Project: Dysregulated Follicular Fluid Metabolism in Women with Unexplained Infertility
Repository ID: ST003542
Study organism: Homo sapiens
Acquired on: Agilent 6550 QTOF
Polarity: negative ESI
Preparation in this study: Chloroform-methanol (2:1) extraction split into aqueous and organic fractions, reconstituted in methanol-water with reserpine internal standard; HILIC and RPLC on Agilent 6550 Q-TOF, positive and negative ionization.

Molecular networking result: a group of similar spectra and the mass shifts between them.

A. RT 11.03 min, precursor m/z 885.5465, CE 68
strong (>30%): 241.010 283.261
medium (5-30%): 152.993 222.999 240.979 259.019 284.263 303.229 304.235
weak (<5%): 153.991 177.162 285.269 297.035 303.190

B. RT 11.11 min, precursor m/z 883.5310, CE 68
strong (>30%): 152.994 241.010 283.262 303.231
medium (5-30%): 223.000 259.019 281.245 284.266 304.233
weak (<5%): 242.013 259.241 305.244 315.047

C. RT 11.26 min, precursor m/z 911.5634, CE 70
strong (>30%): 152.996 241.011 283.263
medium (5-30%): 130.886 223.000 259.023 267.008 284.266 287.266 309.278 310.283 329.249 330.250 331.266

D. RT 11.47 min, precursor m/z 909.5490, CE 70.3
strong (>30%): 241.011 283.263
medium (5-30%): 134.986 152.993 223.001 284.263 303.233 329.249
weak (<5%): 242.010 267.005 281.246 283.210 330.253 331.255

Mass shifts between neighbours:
A vs B: delta m/z 2.015, +H2
D vs A: delta m/z 24.003, +C2
C vs A: delta m/z 26.017, +C2H2

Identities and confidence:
A: Main product ions: 303.229 C20H31O2-, 283.261 C18H35O2-, 241.010 C6H10O8P-, 222.999 C6H8O7P-. phosphatidylinositol; PI 18:0_20:4; C47H83O13P; [M-H]-.
B: Main product ions: 303.231 C20H31O2-, 283.262 C18H35O2-, 241.010 C6H10O8P-. Lipid: PI 18:1_20:4 (C47H81O13P, [M-H]-). Double-bond positions are not determined.
D: Ion C49H82O13P-, likely [M-H]- of C49H83O13P; structure open. Likely class: Glycerophospholipids. Estimated probability 0.95.
C: phosphatidylinositol; PI 18:0_22:5; C49H85O13P; [M-H]-.
